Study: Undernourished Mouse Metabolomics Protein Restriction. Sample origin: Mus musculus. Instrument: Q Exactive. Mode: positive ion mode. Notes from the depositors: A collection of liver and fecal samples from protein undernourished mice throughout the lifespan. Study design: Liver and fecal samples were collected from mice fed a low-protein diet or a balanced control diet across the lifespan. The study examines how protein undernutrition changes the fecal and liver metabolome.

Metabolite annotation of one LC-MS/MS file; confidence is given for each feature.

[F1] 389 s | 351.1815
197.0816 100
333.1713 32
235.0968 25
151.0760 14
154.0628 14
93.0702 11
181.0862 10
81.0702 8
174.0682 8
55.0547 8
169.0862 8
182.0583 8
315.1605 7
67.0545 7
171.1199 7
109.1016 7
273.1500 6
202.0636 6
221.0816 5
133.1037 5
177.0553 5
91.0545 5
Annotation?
Likely formula C19H26O6 ([M+H]+, ion C19H27O6+). Class: Prenol lipids. Estimated probability 0.76.
Peak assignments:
m/z 55.0547 C4H7+
m/z 67.0545 C5H7+
m/z 81.0702 C6H9+
m/z 91.0545 C7H7+
m/z 93.0702 C7H9+
m/z 109.1016 C8H13+
m/z 151.0760 C9H11O2+
m/z 154.0628 C8H10O3+•
m/z 169.0862 C9H13O3+
m/z 177.0553 C10H9O3+
m/z 181.0862 C10H13O3+
m/z 197.0816 C10H13O4+
m/z 221.0816 C12H13O4+
m/z 235.0968 C13H15O4+
m/z 273.1500 C17H21O3+ (C2H6O3 lost)
m/z 315.1605 C19H23O4+ (2 H2O lost)
m/z 333.1713 C19H25O5+ (H2O lost)

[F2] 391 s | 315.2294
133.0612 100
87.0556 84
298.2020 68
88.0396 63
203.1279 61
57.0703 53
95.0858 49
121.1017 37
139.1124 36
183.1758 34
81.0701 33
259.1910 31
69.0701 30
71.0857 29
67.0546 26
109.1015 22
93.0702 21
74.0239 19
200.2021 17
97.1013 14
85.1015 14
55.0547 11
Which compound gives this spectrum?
Likely formula C16H30N2O4 ([M+H]+, ion C16H31N2O4+). Class: Carboxylic acids and derivatives. Estimated probability 0.99.
Peak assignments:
m/z 55.0547 C4H7+
m/z 57.0703 C4H9+
m/z 67.0546 C5H7+
m/z 69.0701 C5H9+
m/z 71.0857 C5H11+
m/z 74.0239 C2H4NO2+
m/z 81.0701 C6H9+
m/z 85.1015 C6H13+
m/z 87.0556 C3H7N2O+
m/z 88.0396 C3H6NO2+
m/z 93.0702 C7H9+
m/z 95.0858 C7H11+
m/z 97.1013 C7H13+
m/z 109.1015 C8H13+
m/z 121.1017 C9H13+
m/z 133.0612 C4H9N2O3+
m/z 139.1124 C9H15O+
m/z 183.1758 C12H23O+
m/z 200.2021 C12H26NO+
m/z 203.1279 C10H19O4+
m/z 259.1910 C14H27O4+ (C2H4N2 lost)
m/z 298.2020 C16H28NO4+ (NH3 lost)
Structure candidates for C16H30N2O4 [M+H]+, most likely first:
Asn-C12:0, CCCCCCCCCCCC(=O)NC(CC(N)=O)C(=O)O: 16%
something else: 84%

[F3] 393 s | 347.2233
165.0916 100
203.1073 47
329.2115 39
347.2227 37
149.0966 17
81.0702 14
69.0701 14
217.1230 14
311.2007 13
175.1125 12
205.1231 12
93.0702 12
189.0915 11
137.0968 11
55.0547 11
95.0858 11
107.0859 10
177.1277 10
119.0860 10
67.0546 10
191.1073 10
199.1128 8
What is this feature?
Likely formula C21H30O4 ([M+H]+, ion C21H31O4+). Estimated probability 0.94.
Peak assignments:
m/z 55.0547 C4H7+
m/z 67.0546 C5H7+
m/z 69.0701 C5H9+
m/z 81.0702 C6H9+
m/z 93.0702 C7H9+
m/z 95.0858 C7H11+
m/z 107.0859 C8H11+
m/z 119.0860 C9H11+
m/z 137.0968 C9H13O+
m/z 149.0966 C10H13O+
m/z 165.0916 C10H13O2+
m/z 175.1125 C12H15O+
m/z 177.1277 C12H17O+
m/z 189.0915 C12H13O2+
m/z 191.1073 C12H15O2+
m/z 199.1128 C14H15O+
m/z 203.1073 C13H15O2+
m/z 205.1231 C13H17O2+
m/z 217.1230 C14H17O2+
m/z 311.2007 C21H27O2+ (2 H2O lost)
m/z 329.2115 C21H29O3+ (H2O lost)
m/z 347.2227 C21H31O4+ precursor
Structure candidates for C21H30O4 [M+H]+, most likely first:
Cc1c(C)c2c(c(C)c1O)C=CC(C)(CCCC(C)CCC(=O)O)O2 (in silico): 13%
something else: 87%

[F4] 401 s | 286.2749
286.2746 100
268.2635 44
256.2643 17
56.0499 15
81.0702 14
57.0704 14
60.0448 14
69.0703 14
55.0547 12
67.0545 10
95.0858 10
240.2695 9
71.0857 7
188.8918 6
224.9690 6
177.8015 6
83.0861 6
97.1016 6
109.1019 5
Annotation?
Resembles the [M+H]+ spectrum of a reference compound (CCCCCCCCCCCCCC(=O)CN, m/z 242.2478); the precursor differs by +C2H4O. Ion C17H36NO2+, neutral C17H35NO2. The scaffold is a hypothesis.
Peak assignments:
m/z 55.0547 C4H7+
m/z 56.0499 C3H6N+
m/z 57.0704 C4H9+
m/z 60.0448 C2H6NO+
m/z 67.0545 C5H7+
m/z 69.0703 C5H9+
m/z 71.0857 C5H11+
m/z 81.0702 C6H9+
m/z 83.0861 C6H11+
m/z 95.0858 C7H11+
m/z 97.1016 C7H13+
m/z 109.1019 C8H13+
m/z 256.2643 C16H34NO+ (CH2O lost)
m/z 268.2635 C17H34NO+ (H2O lost)
m/z 286.2746 C17H36NO2+ precursor

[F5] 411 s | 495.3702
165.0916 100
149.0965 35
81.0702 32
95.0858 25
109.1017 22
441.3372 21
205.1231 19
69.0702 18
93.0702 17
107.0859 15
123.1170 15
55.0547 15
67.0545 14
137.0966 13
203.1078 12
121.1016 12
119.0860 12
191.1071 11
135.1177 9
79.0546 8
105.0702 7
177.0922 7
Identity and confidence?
Likely formula C29H50O6 ([M+H]+, ion C29H51O6+). Class: Prenol lipids. Estimated probability 0.94.
Peak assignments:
m/z 55.0547 C4H7+
m/z 67.0545 C5H7+
m/z 69.0702 C5H9+
m/z 79.0546 C6H7+
m/z 81.0702 C6H9+
m/z 93.0702 C7H9+
m/z 95.0858 C7H11+
m/z 105.0702 C8H9+
m/z 107.0859 C8H11+
m/z 109.1017 C8H13+
m/z 119.0860 C9H11+
m/z 121.1016 C9H13+
m/z 123.1170 C9H15+
m/z 135.1177 C10H15+
m/z 137.0966 C9H13O+
m/z 149.0965 C10H13O+
m/z 165.0916 C10H13O2+
m/z 177.0922 C11H13O2+
m/z 191.1071 C12H15O2+
m/z 203.1078 C13H15O2+
m/z 205.1231 C13H17O2+
m/z 441.3372 C29H45O3+ (3 H2O lost)
